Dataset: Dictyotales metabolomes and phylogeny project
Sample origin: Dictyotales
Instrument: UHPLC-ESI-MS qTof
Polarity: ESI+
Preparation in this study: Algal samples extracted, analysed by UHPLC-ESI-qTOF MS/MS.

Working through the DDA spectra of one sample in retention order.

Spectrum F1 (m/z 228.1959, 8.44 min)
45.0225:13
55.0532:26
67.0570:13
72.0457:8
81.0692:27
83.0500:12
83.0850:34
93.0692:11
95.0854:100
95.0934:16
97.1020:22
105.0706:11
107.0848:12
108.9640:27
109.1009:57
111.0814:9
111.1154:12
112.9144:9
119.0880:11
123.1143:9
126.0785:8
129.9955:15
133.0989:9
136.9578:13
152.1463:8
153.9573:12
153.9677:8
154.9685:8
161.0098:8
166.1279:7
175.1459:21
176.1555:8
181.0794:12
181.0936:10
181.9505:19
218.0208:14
Composition C13H26NO2+; not identified further. (p = 0.97)

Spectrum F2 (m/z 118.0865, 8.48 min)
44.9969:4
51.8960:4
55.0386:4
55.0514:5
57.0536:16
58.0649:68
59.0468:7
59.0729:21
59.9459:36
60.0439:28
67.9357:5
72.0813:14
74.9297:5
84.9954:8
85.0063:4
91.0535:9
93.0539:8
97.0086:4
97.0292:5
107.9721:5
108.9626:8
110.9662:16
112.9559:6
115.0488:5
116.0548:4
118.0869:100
Composition C5H12NO2+; not identified further. (p = 0.98)

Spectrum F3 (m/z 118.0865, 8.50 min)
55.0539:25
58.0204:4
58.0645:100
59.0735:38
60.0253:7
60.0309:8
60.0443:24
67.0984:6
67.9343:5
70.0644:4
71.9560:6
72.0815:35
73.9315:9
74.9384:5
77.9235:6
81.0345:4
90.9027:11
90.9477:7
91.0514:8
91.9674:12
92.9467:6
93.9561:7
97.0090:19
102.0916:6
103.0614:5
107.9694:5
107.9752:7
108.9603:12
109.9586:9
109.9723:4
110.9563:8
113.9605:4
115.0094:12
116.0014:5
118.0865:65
Composition C5H12NO2+; not identified further. (p = 0.99)

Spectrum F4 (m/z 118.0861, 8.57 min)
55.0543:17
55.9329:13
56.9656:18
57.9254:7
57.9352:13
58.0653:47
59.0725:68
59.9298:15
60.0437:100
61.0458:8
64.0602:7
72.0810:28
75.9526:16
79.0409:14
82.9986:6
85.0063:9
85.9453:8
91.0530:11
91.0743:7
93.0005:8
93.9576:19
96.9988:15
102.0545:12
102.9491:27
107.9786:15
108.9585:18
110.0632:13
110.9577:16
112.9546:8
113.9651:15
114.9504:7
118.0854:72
Composition C5H12NO2+; not identified further. (p = 0.99)

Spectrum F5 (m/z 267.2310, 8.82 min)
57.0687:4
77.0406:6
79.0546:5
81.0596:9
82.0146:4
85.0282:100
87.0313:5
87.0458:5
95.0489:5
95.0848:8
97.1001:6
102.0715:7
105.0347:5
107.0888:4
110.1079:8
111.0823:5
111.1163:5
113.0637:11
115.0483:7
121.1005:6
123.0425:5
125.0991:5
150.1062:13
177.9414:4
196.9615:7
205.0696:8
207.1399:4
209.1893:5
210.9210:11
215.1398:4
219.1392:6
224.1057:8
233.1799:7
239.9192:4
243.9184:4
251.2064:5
Composition C17H31O2+; not identified further. Class: Prenol lipids. (p = 0.92).
Chance of each structure for C17H30O2 [M+H]+: 0.46 Hydroprene, CCOC(=O)C=C(C)C=CCC(C)CCCC(C)C; 0.04 tridecyl but-3-ynoate, C#CCC(=O)OCCCCCCCCCCCCC; 0.50 something else

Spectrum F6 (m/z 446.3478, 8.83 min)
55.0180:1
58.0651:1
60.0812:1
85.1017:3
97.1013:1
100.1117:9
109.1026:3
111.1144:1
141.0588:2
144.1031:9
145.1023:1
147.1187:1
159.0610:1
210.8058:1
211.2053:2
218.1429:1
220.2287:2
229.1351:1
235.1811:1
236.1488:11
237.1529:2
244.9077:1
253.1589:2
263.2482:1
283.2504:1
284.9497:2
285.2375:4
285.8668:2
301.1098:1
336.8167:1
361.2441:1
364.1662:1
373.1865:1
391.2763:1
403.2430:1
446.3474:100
Level 3: LDGTS 14:0 | C24H47NO6 | [M+H]+.

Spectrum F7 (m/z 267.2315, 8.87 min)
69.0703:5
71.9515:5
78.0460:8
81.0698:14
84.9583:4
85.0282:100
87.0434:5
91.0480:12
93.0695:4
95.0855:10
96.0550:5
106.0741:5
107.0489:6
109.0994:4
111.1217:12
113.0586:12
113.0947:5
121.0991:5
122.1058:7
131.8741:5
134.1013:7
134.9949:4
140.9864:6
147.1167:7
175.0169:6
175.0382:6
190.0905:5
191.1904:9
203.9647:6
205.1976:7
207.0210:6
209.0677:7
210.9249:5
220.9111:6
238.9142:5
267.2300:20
Composition C17H31O2+; not identified further. Class: Prenol lipids. (p = 0.95).
Chance of each structure for C17H30O2 [M+H]+: 0.46 Hydroprene, CCOC(=O)C=C(C)C=CCC(C)CCCC(C)C; 0.03 ethyl 2,7,11-trimethyldodeca-2,4-dienoate, CCOC(=O)C(C)=CC=CCC(C)CCCC(C)C; 0.51 something else

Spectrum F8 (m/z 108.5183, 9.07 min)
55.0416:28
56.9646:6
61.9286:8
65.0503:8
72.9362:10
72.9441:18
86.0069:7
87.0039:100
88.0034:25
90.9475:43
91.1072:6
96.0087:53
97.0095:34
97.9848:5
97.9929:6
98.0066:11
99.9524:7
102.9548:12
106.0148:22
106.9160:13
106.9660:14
Unassigned.

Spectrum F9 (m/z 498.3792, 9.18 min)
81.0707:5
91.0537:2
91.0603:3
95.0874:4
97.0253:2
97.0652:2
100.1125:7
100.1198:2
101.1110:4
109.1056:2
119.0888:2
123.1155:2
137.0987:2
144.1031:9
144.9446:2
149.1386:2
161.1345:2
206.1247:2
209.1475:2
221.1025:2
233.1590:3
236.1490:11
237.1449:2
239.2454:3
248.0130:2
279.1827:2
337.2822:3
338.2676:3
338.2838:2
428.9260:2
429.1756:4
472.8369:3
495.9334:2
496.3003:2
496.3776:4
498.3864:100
Lipid: LDGTS 18:2 (C28H51NO6, [M+H]+). The chain is known only by its carbons and double bonds.

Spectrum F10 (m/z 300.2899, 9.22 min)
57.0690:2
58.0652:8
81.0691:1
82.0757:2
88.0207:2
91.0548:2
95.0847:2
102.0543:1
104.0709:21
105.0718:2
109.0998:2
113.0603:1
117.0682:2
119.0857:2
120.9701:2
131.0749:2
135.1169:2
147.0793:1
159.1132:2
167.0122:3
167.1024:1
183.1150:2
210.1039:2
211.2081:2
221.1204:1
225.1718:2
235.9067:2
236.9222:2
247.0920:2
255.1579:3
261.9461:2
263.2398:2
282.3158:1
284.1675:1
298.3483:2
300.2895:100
Composition C18H38NO2+; not identified further. (p = 0.95)

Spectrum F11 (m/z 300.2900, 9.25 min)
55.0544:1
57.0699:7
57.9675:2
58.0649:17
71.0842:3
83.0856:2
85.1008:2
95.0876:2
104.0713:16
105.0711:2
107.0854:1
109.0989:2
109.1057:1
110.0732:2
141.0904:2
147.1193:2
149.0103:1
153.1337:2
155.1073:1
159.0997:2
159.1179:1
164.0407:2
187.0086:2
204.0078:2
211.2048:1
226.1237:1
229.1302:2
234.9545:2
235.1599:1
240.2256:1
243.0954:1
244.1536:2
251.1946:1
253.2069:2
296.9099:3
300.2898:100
Composition C18H38NO2+; not identified further. Class: Carboxylic acids and derivatives. (p = 0.99)

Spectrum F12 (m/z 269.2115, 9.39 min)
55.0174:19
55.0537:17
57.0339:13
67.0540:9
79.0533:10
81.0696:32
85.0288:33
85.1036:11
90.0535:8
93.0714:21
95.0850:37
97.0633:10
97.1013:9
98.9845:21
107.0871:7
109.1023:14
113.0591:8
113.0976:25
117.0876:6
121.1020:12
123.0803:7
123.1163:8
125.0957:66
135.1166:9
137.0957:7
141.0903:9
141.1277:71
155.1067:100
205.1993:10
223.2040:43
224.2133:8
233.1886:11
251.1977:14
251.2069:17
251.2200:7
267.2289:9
Composition C16H29O3+; not identified further. (p = 0.99)

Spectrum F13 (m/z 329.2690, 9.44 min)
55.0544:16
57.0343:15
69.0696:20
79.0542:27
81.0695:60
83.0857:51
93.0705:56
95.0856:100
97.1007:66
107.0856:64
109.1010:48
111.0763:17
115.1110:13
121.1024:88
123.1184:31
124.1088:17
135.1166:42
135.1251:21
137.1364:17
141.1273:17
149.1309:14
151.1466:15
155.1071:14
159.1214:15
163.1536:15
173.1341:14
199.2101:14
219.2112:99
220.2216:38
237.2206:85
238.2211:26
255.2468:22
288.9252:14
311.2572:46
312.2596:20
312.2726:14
C19H37O4+; most likely C19H36O4 as [M+H]+. No structure assigned. Class: Glycerolipids. (p = 0.95)

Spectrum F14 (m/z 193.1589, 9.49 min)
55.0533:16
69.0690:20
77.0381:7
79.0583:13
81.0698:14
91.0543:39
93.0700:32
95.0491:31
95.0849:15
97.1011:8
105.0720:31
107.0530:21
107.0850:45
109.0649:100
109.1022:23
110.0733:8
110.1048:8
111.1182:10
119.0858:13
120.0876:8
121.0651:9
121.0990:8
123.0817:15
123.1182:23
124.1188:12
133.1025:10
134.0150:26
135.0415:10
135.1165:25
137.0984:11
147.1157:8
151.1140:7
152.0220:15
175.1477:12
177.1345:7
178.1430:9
Composition C13H21O+; not identified further. (p = 1.00)

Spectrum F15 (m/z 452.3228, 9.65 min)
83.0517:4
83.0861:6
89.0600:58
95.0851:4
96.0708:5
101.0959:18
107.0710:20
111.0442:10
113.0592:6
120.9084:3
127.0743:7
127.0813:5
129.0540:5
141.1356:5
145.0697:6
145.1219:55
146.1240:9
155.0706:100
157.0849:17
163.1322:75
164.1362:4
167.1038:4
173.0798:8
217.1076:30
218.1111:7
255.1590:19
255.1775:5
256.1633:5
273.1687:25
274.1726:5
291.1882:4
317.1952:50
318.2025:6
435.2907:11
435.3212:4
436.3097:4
[M+NH4]+ of C22H42O8: Bis[2-(2-butoxyethoxy)ethyl] hexandioate, CCCCOCCOCCOC(=O)CCCCC(=O)OCCOCCOCCCC, or an isomer much like it. (p = 0.91).
Chance of each structure for C22H42O8 [M+NH4]+: 0.44 Bis[2-(2-butoxyethoxy)ethyl] hexandioate, CCCCOCCOCCOC(=O)CCCCC(=O)OCCOCCOCCCC; 0.05 bis[2-[2-(2-methylpropoxy)ethoxy]ethyl] hexanedioate, CC(C)COCCOCCOC(=O)CCCCC(=O)OCCOCCOCC(C)C; 0.51 something else

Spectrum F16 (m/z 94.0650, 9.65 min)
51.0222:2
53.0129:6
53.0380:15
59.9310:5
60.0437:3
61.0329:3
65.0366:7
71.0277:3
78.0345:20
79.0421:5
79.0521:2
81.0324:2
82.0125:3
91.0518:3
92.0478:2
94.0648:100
Composition C6H8N+; not identified further. (p = 0.99)

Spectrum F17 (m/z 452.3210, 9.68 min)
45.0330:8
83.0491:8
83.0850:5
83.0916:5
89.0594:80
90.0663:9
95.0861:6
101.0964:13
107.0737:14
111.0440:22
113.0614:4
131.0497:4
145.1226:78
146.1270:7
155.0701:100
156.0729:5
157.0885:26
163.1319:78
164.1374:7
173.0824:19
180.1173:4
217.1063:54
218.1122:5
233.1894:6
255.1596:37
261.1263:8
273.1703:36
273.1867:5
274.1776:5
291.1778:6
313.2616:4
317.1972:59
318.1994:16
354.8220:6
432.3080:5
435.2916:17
Composition C22H46NO8+; not identified further. (p = 1.00)

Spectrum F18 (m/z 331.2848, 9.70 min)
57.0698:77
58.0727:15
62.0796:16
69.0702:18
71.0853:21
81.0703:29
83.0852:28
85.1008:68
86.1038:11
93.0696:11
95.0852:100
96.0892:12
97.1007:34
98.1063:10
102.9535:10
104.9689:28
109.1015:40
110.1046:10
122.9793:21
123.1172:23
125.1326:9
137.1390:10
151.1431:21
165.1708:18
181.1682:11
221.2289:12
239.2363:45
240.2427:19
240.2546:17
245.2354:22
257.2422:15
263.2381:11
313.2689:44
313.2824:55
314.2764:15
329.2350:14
Tentative: MG 16:0 (C19H38O4, [M+H]+). Belongs to monoacylglycerol.
